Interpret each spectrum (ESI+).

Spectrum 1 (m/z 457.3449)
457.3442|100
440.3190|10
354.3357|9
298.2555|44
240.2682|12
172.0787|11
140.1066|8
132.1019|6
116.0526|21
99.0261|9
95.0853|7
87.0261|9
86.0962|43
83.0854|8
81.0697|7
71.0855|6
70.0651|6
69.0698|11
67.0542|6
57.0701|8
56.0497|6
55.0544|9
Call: Ion C25H49N2O3S+, likely [M+H]+ of C25H48N2O3S; structure open. (p = 0.91). RT = 3.4 min.
Peaks: 457.3442: C25H49N2O3S+ precursor | 440.3190: C25H46NO3S+ (NH3 lost) | 354.3357: C22H44NO2+ | 298.2555: C18H36NS+ | 240.2682: C16H34N+ | 172.0787: C8H14NOS+ | 140.1066: C8H14NO+ | 132.1019: C6H14NO2+ | 116.0526: C5H10NS+ | 99.0261: C5H7S+ | 95.0853: C7H11+ | 87.0261: C4H7S+ | 86.0962: C5H12N+ | 83.0854: C6H11+ | 81.0697: C6H9+ | 71.0855: C5H11+ | 70.0651: C4H8N+ | 69.0698: C5H9+ | 67.0542: C5H7+ | 57.0701: C4H9+ | 56.0497: C3H6N+ | 55.0544: C4H7+

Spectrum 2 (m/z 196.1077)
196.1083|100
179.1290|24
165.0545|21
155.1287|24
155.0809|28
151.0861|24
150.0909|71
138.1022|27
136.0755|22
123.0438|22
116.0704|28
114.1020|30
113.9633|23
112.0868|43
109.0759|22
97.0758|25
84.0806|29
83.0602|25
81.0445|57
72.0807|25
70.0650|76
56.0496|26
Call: Ion formula C9H14N3O2+; adduct and structure open. (p = 0.91). RT = 3.8 min.
Peaks: 196.1083: C9H14N3O2+ precursor | 155.0809: C7H11N2O2+ (C2H3N lost) | 151.0861: C8H11N2O+ (CH3NO lost) | 138.1022: C7H12N3+ (C2H2O2 lost) | 136.0755: C8H10NO+ (CH4N2O lost) | 123.0438: C7H7O2+ (C2H7N3 lost) | 116.0704: C5H10NO2+ (C4H4N2 lost) | 114.1020: C5H12N3+ (C4H2O2 lost) | 112.0868: C5H10N3+ (C4H4O2 lost) | 109.0759: C6H9N2+ (C3H5NO2 lost) | 97.0758: C5H9N2+ (C4H5NO2 lost) | 84.0806: C5H10N+ | 83.0602: C4H7N2+ | 81.0445: C4H5N2+ | 72.0807: C4H10N+ | 70.0650: C4H8N+ | 56.0496: C3H6N+

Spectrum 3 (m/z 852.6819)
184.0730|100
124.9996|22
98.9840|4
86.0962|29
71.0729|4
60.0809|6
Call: Level 3: PC O-42:4 | C50H94NO7P | [M+H]+. RT = 3.9 min.
Peaks: 184.0730: C5H15NO4P+ | 124.9996: C2H6O4P+ | 86.0962: C5H12N+ | 60.0809: C3H10N+

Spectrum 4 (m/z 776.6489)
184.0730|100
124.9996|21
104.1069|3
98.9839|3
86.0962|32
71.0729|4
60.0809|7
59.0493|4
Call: Level 3: PC O-36:0 | C44H90NO7P | [M+H]+. RT = 4.0 min.
Peaks: 184.0730: C5H15NO4P+ | 124.9996: C2H6O4P+ | 86.0962: C5H12N+ | 60.0809: C3H10N+ | 59.0493: C3H7O+

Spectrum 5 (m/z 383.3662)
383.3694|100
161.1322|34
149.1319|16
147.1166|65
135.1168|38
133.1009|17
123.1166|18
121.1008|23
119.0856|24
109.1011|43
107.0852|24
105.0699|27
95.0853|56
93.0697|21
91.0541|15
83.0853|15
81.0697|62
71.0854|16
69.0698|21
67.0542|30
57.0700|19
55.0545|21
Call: Unknown. RT = 4.1 min

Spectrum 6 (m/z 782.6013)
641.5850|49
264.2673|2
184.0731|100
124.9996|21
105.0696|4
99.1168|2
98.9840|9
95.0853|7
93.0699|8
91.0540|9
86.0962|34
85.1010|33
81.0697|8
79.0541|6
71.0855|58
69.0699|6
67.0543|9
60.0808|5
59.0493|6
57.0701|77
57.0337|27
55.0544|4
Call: Best ion formula, uncertain: C45H85NO7P+. Another ion of the same compound would help confirm this. (p = 0.53). RT = 4.4 min.
Peaks: 641.5850: C43H77O3+ | 184.0731: C5H15NO4P+ | 124.9996: C2H6O4P+ | 105.0696: C8H9+ | 98.9840: H4O4P+ | 95.0853: C7H11+ | 93.0699: C7H9+ | 91.0540: C7H7+ | 86.0962: C5H12N+ | 85.1010: C6H13+ | 81.0697: C6H9+ | 79.0541: C6H7+ | 71.0855: C5H11+ | 69.0699: C5H9+ | 67.0543: C5H7+ | 60.0808: C3H10N+ | 59.0493: C3H7O+ | 57.0701: C4H9+ | 57.0337: C3H5O+ | 55.0544: C4H7+

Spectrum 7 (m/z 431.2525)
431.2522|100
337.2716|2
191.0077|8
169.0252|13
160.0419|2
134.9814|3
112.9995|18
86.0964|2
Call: Unknown. RT = 4.9 min

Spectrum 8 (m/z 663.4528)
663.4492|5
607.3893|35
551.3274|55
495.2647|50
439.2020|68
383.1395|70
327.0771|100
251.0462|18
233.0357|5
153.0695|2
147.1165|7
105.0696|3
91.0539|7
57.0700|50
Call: Not annotated. RT = 5.1 min

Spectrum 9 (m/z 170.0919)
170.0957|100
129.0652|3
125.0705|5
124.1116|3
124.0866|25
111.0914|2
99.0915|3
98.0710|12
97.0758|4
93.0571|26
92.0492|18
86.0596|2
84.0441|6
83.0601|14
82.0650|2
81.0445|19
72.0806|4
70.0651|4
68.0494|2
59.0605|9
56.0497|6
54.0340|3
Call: Unassigned. RT = 5.4 min

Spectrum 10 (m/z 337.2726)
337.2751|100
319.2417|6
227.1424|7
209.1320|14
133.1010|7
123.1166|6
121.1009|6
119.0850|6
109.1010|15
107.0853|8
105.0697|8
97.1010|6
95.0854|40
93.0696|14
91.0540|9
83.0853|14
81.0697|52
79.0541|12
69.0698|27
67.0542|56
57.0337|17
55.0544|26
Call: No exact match. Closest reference: MG 18:1 ([M+H-H2O]+ 339.2894), shifted by -2.0157 (-H2). Ion formula C21H37O3+. The link is tentative. RT = 5.6 min.
Peaks: 337.2751: C21H37O3+ precursor | 133.1010: C10H13+ | 123.1166: C9H15+ | 121.1009: C9H13+ | 119.0850: C9H11+ | 109.1010: C8H13+ | 107.0853: C8H11+ | 105.0697: C8H9+ | 97.1010: C7H13+ | 95.0854: C7H11+ | 93.0696: C7H9+ | 91.0540: C7H7+ | 83.0853: C6H11+ | 81.0697: C6H9+ | 79.0541: C6H7+ | 69.0698: C5H9+ | 67.0542: C5H7+ | 57.0337: C3H5O+ | 55.0544: C4H7+

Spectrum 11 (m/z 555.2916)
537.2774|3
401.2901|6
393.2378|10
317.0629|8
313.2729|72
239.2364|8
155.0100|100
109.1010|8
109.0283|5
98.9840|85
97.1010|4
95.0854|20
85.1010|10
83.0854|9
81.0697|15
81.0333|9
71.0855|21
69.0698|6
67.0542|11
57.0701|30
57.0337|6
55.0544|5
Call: [M+H-H2O]+ of LPI 16:0, C25H49O12P. (p = 0.90). RT = 5.7 min.
Peaks: 401.2901: C22H41O6+ | 317.0629: C9H18O10P+ | 313.2729: C19H37O3+ | 239.2364: C16H31O+ | 155.0100: C3H8O5P+ | 109.1010: C8H13+ | 109.0283: C6H5O2+ | 98.9840: H4O4P+ | 95.0854: C7H11+ | 85.1010: C6H13+ | 83.0854: C6H11+ | 81.0697: C6H9+ | 81.0333: C5H5O+ | 71.0855: C5H11+ | 69.0698: C5H9+ | 67.0542: C5H7+ | 57.0701: C4H9+ | 57.0337: C3H5O+ | 55.0544: C4H7+

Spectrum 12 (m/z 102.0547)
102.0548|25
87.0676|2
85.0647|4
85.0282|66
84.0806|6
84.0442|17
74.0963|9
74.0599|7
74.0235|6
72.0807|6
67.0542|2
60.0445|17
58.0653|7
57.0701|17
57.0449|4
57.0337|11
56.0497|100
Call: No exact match. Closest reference: 5-aminopentanoate, NCCCCC(=O)O ([M+H-H2O]+ 100.0757), shifted by +1.9793 (+O -CH2). That gives C4H8NO2+. The link is tentative. RT = 5.7 min.
Peaks: 102.0548: C4H8NO2+ precursor | 85.0282: C4H5O2+ (NH3 lost) | 84.0442: C4H6NO+ (H2O lost) | 74.0599: C3H8NO+ (CO lost) | 74.0235: C2H4NO2+ (C2H4 lost) | 60.0445: C2H6NO+ (C2H2O lost) | 58.0653: C3H8N+ (CO2 lost) | 57.0337: C3H5O+ (CH3NO lost) | 56.0497: C3H6N+ (CH2O2 lost)

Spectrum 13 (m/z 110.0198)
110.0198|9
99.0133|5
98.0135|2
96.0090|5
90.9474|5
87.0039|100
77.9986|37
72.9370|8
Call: Unassigned. RT = 5.8 min

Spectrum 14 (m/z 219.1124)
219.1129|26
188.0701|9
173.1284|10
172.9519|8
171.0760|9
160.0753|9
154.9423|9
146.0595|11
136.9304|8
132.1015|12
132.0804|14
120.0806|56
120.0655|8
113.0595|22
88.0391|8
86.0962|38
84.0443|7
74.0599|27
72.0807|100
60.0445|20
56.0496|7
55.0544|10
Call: Ion formula C12H15N2O2+; adduct and structure open. (p = 0.98). RT = 5.8 min.
Peaks: 219.1129: C12H15N2O2+ precursor | 188.0701: C11H10NO2+ (CH5N lost) | 160.0753: C10H10NO+ (C2H5NO lost) | 146.0595: C9H8NO+ (C3H7NO lost) | 132.0804: C9H10N+ (C3H5NO2 lost) | 120.0806: C8H10N+ (C4H5NO2 lost) | 113.0595: C6H9O2+ | 88.0391: C3H6NO2+ | 84.0443: C4H6NO+ | 74.0599: C3H8NO+ | 72.0807: C4H10N+ | 60.0445: C2H6NO+ | 56.0496: C3H6N+ | 55.0544: C4H7+

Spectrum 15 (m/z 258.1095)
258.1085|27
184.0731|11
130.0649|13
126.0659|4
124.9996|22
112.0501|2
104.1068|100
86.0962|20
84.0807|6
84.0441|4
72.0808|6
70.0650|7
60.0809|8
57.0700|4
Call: Putatively Glycero-3-phosphocholine (C8H21NO6P, [M]+): C[N+](C)(C)CCOP(=O)(O)OCC(O)CO. (Lipids and lipid-like molecules / Glycerophospholipids). RT = 5.9 min.
Peaks: 258.1085: C8H21NO6P+ precursor | 184.0731: C5H15NO4P+ (C3H6O2 lost) | 124.9996: C2H6O4P+ | 104.1068: C5H14NO+ | 86.0962: C5H12N+ | 60.0809: C3H10N+

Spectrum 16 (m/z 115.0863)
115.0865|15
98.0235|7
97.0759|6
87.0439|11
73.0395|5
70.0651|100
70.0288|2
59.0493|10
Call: Ion formula C5H11N2O+; adduct and structure open. (p = 1.00). RT = 5.9 min.
Peaks: 115.0865: C5H11N2O+ precursor | 97.0759: C5H9N2+ (H2O lost) | 73.0395: C2H5N2O+ (C3H6 lost) | 70.0651: C4H8N+ (CH3NO lost) | 59.0493: C3H7O+ (C2H4N2 lost)
Ranked candidates: 3-aminopiperidin-2-one, NC1CCCNC1=O as [M+H]+ (9%) | Ornithine, NCCCC(N)C(=O)O as [M+H-H2O]+ (9%) | something else (82%)

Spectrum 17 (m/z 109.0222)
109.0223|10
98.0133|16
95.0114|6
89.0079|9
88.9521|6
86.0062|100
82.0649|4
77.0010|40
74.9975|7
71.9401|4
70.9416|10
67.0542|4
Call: No annotation. RT = 5.9 min

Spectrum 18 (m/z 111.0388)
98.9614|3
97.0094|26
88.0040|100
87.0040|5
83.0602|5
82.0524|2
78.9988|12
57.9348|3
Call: No confident match or formula. RT = 6.2 min

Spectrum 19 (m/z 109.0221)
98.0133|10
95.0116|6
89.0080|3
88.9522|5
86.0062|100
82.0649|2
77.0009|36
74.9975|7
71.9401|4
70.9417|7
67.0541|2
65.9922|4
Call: Unassigned. RT = 6.3 min

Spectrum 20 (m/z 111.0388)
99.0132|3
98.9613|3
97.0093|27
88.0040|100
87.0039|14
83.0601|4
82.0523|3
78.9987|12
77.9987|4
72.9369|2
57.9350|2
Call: No annotation. RT = 6.4 min

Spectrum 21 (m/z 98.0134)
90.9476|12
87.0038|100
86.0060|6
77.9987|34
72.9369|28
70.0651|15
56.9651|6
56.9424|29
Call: No confident match or formula. RT = 6.4 min

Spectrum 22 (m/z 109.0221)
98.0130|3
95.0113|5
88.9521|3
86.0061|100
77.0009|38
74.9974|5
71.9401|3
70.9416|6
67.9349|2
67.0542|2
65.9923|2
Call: Unassigned. RT = 6.5 min

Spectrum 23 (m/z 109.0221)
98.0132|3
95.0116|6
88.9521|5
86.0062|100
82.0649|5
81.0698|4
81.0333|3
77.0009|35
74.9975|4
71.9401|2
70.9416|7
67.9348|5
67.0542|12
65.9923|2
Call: Not annotated. RT = 6.6 min

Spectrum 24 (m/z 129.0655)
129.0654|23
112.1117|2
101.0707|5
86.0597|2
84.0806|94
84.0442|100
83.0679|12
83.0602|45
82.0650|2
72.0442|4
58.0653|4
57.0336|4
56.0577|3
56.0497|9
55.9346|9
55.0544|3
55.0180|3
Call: Ion formula C5H9N2O2+; adduct and structure open. Class: Carboxylic acids and derivatives. (p = 1.00). RT = 6.7 min.
Peaks: 129.0654: C5H9N2O2+ precursor | 101.0707: C4H9N2O+ (CO lost) | 84.0442: C4H6NO+ (CH3NO lost) | 83.0602: C4H7N2+ (CH2O2 lost) | 56.0497: C3H6N+ (C2H3NO2 lost)
Ranked candidates: Glutamine, NC(=O)CCC(N)C(=O)O as [M+H-H2O]+ (30%) | 2-Amino-4-cyanobutanoic acid, N#CCCC(N)C(=O)O as [M+H]+ (17%) | 5-amino-3,4-dihydro-2H-pyrrole-2-carboxylic acid, NC1=NC(C(=O)O)CC1 as [M+H]+ (6%) | something else (47%)

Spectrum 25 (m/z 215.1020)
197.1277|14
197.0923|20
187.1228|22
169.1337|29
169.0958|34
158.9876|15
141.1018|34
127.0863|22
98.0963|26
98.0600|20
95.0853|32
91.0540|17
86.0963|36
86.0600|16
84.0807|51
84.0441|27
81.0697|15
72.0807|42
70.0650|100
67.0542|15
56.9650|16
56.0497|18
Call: Ion C9H15N2O4+, likely [M+H]+ of C9H14N2O4; structure open. (p = 0.94). RT = 7.0 min.
Peaks: 197.0923: C9H13N2O3+ (H2O lost) | 141.1018: C7H13N2O+ (C2H2O3 lost) | 127.0863: C6H11N2O+ (C3H4O3 lost) | 98.0963: C6H12N+ | 98.0600: C5H8NO+ | 95.0853: C7H11+ | 91.0540: C7H7+ | 86.0963: C5H12N+ | 86.0600: C4H8NO+ | 84.0807: C5H10N+ | 84.0441: C4H6NO+ | 81.0697: C6H9+ | 72.0807: C4H10N+ | 70.0650: C4H8N+ | 67.0542: C5H7+ | 56.0497: C3H6N+

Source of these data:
Species: Mus musculus
Instrument: Q Exactive
Method: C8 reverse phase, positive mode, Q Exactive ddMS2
Distance from anus: 50 cm
Health: Chagas disease
Time: 12 days post infection
Setting: duodenum
Treatment: Trypanosoma cruzi infection
Material: small intestine tissue
Dataset: Mice GIMap Small-Intestine Positive
